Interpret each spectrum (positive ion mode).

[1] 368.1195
[118.070, 7]; [129.068, 7]; [129.113, 7] [C5H13N4+]; [130.066, 20] [C9H8N+]; [132.082, 11]; [136.062, 16] [C5H6N5+]; [144.082, 15]; [146.060, 25] [C9H8NO+]; [147.064, 7]; [156.078, 9];
[162.078, 39] [C7H8N5+]; [168.083, 6]; [170.059, 10] [C11H8NO+]; [170.097, 6] [C12H12N+]; [181.095, 5]; [183.091, 11] [C12H11N2+]; [188.066, 37] [C6H10N3O4+]; [192.049, 33]; [206.065, 16]; [218.064, 14] [C6H10N4O5+•];
[229.097, 14] [C13H13N2O2+]; [234.063, 11] [C9H8N5O3+]; [240.099, 6]; [252.072, 100] [C9H10N5O4+]; [253.072, 12] [C13H9N4O2+]; [271.101, 5]; [332.104, 7]; [332.135, 6]
Result: C14H18N5O7+; most likely C14H17N5O7 as [M+H]+. No structure assigned. (p = 0.95). RT = 0.8 min.
Structure candidates for C14H17N5O7 [M+H]+, most likely first: O=C(O)CC(Nc1ncnc2c1ncn2C1CC(O)C(CO)O1)C(=O)O (in silico), p=0.23; none of these, p=0.77

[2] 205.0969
[91.056, 8]; [103.055, 3]; [115.055, 26] [C9H7+]; [116.059, 5]; [117.059, 18]; [118.065, 100] [C8H8N+ from *c1c[nH]c2ccccc12]; [119.069, 9]; [130.065, 19] [C9H8N+ indolylmethyl (quinolinium)]; [131.071, 3]; [132.081, 27] [C9H10N+ from *Cc1c[nH]c2ccccc12];
[133.085, 3]; [142.065, 25] [C10H8N+]; [143.073, 52] [C10H9N+•]; [144.080, 33] [C10H10N+]; [145.083, 5]; [146.060, 60] [C9H8NO+]; [147.064, 8]; [159.092, 10] [C10H11N2+ tryptophan immonium]; [160.075, 4]; [170.060, 17] [C11H8NO+];
[171.063, 2]; [188.070, 8] [C11H10NO2+]
Result: C11H12N2O2, seen as [M+H]+. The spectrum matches Tryptophan, [nH]1cc(CC(N)C(=O)O)c2ccccc12 (MSI level 2). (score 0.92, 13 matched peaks). RT = 0.8 min

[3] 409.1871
[118.065, 3]; [144.081, 8] [C10H10N+]; [146.060, 34] [C9H8NO+]; [147.064, 3]; [159.091, 5] [C10H11N2+]; [170.059, 3]; [188.070, 100] [C11H10NO2+]; [189.074, 10]; [205.097, 10] [C11H13N2O2+]
Result: Composition C22H25N4O4+; not identified further. Likely class: Indoles and derivatives. (p = 0.99). RT = 0.9 min.
Structure candidates for C11H12N2O2 [2M+H]+, most likely first: Tryptophan, NC(Cc1c[nH]c2ccccc12)C(=O)O, p=0.30; none of these, p=0.70

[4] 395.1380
[92.052, 8]; [99.044, 20] [C5H7O2+]; [108.045, 27] [C6H6NO+]; [117.055, 20] [C5H9O3+]; [120.083, 5] [C5H14NS+]; [124.039, 7] [C6H6NO2+]; [124.087, 46] [C6H10N3+]; [125.087, 3]; [148.077, 4]; [156.011, 66] [C6H6NO2S+];
[157.015, 4]; [174.090, 10] [C9H10N4+•]; [186.033, 33]; [192.101, 8] [C11H14NO2+]; [204.043, 94]; [205.045, 9]; [206.039, 4] [C9H8N3OS+]; [208.098, 10]; [209.106, 4] [C6H17N4O2S+]; [210.111, 7];
[213.109, 4]; [215.133, 4] [C9H19N4S+]; [224.090, 5]; [254.045, 5] [C14H8NO4+]; [272.058, 29] [C11H14NO5S+]; [279.091, 10] [C12H15N4O2S+]; [305.107, 5] [C14H17N4O2S+]; [395.137, 100] [C17H23N4O5S+ (precursor)]
Result: C17H23N4O5S+; most likely C17H22N4O5S as [M+H]+. No structure assigned. (p = 0.94). RT = 2.7 min.
Structure candidates for C17H22N4O5S [M+H]+, most likely first: Cc1cc(C)nc(NS(=O)(=O)c2ccc(NC3CC(O)C(CO)O3)cc2)n1 (in silico), p=0.17; none of these, p=0.83

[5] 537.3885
[84.083, 9]; [95.086, 10] [C7H11+]; [125.091, 7]; [129.100, 36]; [130.086, 60] [C6H12NO2+]; [147.113, 90] [C6H15N2O2+]; [169.101, 7] [C13H13+]; [183.100, 17]; [233.119, 13]; [234.129, 13];
[241.155, 9] [C12H21N2O3+]; [249.118, 9]; [251.179, 12] [C19H23+]; [319.238, 7] [C19H31N2O2+]; [335.236, 8]; [337.249, 25] [C19H33N2O3+]; [338.254, 10]; [355.259, 9] [C19H35N2O4+]; [396.177, 17]; [396.231, 7];
[483.356, 25] [C30H47N2O3+]; [501.367, 79] [C30H49N2O4+]; [502.374, 28]; [503.378, 7]; [519.380, 85] [C30H51N2O5+]; [520.381, 38]; [535.389, 7]; [537.390, 100] [C30H53N2O6+ (precursor)]
Result: C30H53N2O6+; most likely C30H52N2O6 as [M+H]+. No structure assigned. Likely class: Steroids and steroid derivatives. (p = 0.93). RT = 4.0 min

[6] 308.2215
[122.060, 9] [C7H8NO+]; [123.067, 5]; [136.076, 14] [C8H10NO+]; [137.082, 3]; [178.123, 3]; [179.130, 19] [C11H17NO+•]; [180.136, 2]; [192.138, 8] [C12H18NO+]; [206.152, 3]; [262.216, 19] [C17H28NO+];
[263.219, 4]; [290.211, 100] [C18H28NO2+]; [291.214, 20]; [308.221, 93] [C18H30NO3+ (precursor)]
Result: C18H30NO3+; most likely C18H29NO3 as [M+H]+. No structure assigned. (p = 1.00). RT = 4.2 min

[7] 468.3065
[110.073, 27]; [123.059, 3]; [125.096, 2]; [139.052, 5]; [141.067, 10] [C6H9N2O2+]; [156.076, 15] [C6H10N3O2+]; [166.074, 3]; [168.033, 6]; [181.086, 3]; [182.096, 19] [C13H12N+];
[183.102, 100] [C10H15O3+]; [184.107, 3]; [290.209, 6]; [293.213, 3]; [295.227, 10] [C18H31O3+]; [296.230, 5]; [308.222, 4]; [404.291, 15] [C23H38N3O3+]; [406.309, 2]; [420.282, 6];
[422.301, 24] [C23H40N3O4+]; [423.304, 8]; [424.314, 4]; [450.293, 26]; [451.300, 8]; [453.295, 4]; [466.288, 5]; [468.305, 75] [C24H42N3O6+ (precursor)]
Result: Composition C24H42N3O6+; not identified further. (p = 0.92). RT = 4.2 min

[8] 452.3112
[95.062, 2]; [97.103, 1]; [107.086, 1]; [110.072, 32] [C5H8N3+]; [111.075, 2]; [112.087, 2] [C5H10N3+]; [125.096, 2]; [135.117, 1]; [156.077, 32] [C6H10N3O2+]; [157.080, 2];
[189.111, 1]; [207.185, 1]; [279.231, 1]; [388.297, 2]; [391.295, 1]; [406.306, 37] [C23H40N3O3+]; [407.307, 10]; [408.318, 4]; [409.321, 1]; [434.303, 1] [C24H40N3O4+];
[452.311, 100] [C24H42N3O5+ (precursor)]
Result: Level 3: related to FA 18:2 amide of histidine, with +H2O2 (+34.0055 Da). (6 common, 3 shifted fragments) Ion C24H42N3O5+, neutral C24H41N3O5. Treat the relationship as a lead only. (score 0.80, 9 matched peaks). RT = 4.4 min

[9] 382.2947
[96.081, 2] [C6H10N+]; [182.153, 1]; [194.155, 1]; [194.190, 24] [C13H24N+]; [195.194, 4]; [196.169, 10] [C12H22NO+]; [197.172, 1]; [198.185, 2] [C12H24NO+]; [208.169, 3] [C13H22NO+]; [234.185, 1];
[248.164, 7]; [249.168, 1]; [252.196, 13] [C15H26NO2+]; [253.199, 2]; [254.174, 6] [C14H24NO3+]; [256.190, 1] [C14H26NO3+]; [266.175, 1] [C15H24NO3+]; [268.192, 1]; [277.215, 2]; [295.227, 3] [C18H31O3+];
[318.281, 1]; [328.263, 2] [C22H34NO+]; [340.284, 2] [C20H38NO3+]; [346.273, 22] [C22H36NO2+]; [347.277, 5]; [364.284, 15] [C22H38NO3+]; [365.287, 3]; [382.295, 100] [C22H40NO4+ (precursor)]
Result: Composition C22H40NO4+; not identified further. (p = 0.98). RT = 4.4 min

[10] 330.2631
[93.072, 7]; [105.033, 5] [C7H5O+]; [105.071, 4] [C8H9+]; [107.083, 5]; [109.102, 3]; [126.129, 3]; [131.086, 3]; [138.129, 11]; [139.114, 3]; [142.156, 4];
[143.088, 4]; [144.139, 33] [C8H18NO+]; [148.111, 3]; [149.060, 10] [C9H9O2+]; [149.095, 3]; [166.123, 45] [C10H16NO+]; [167.120, 7]; [181.086, 3]; [182.154, 18] [C11H20NO+]; [184.133, 100] [C10H18NO2+];
[185.137, 7]; [186.135, 3]; [197.121, 3]; [200.167, 5]; [202.143, 17]; [255.091, 3]; [294.240, 3]; [295.227, 4]
Result: Composition C18H36NO4+; not identified further. (p = 0.98). RT = 4.4 min

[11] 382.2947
[96.082, 4]; [109.102, 1] [C8H13+]; [165.129, 1]; [194.189, 15]; [195.193, 3]; [196.169, 8] [C12H22NO+]; [198.186, 2] [C12H24NO+]; [208.169, 6] [C13H22NO+]; [234.185, 2] [C15H24NO+]; [248.166, 4];
[252.196, 33] [C15H26NO2+]; [253.198, 5]; [254.175, 16] [C14H24NO3+]; [255.177, 2]; [256.190, 5] [C14H26NO3+]; [266.174, 1]; [277.216, 2] [C18H29O2+]; [295.228, 4] [C18H31O3+]; [322.275, 1]; [328.265, 2];
[340.282, 2]; [346.274, 32] [C22H36NO2+]; [347.278, 6]; [348.280, 1]; [364.284, 21] [C22H38NO3+]; [365.286, 5]; [380.280, 1]; [382.295, 100] [C22H40NO4+ (precursor)]
Result: Composition C22H40NO4+; not identified further. (p = 0.98). RT = 4.4 min

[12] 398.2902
[97.102, 4] [C7H13+]; [98.097, 8]; [112.076, 56] [C6H10NO+]; [113.080, 5]; [114.092, 5] [C6H12NO+]; [125.096, 6] [C8H13O+]; [173.115, 3]; [192.136, 3]; [194.152, 5]; [196.168, 14];
[210.184, 13] [C13H24NO+]; [211.132, 4] [C12H19O3+]; [212.164, 65] [C12H22NO2+]; [213.170, 14]; [250.184, 5]; [256.193, 3]; [266.174, 5] [C15H24NO3+]; [268.190, 38] [C15H26NO3+]; [269.194, 3]; [280.190, 13] [C16H26NO3+];
[281.193, 3]; [284.185, 35] [C15H26NO4+]; [293.208, 3]; [378.265, 4]; [380.277, 13]; [382.299, 3]; [396.272, 6]; [398.289, 100] [C22H40NO5+ (precursor)]
Result: Composition C22H40NO5+; not identified further. (p = 0.95). RT = 4.4 min

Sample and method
Organism: Mus musculus
Mass spectrometer: impact
Sample metadata: extract: methanol-water (1:1); material: caecum tissue; health: healthy; method: C18 RP-UHPLC, Bruker Maxis Impact, positive ESI
Study: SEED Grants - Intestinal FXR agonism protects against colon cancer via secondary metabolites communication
Keywords: SEED Grants, Mouse, GNPS, Metabolomics
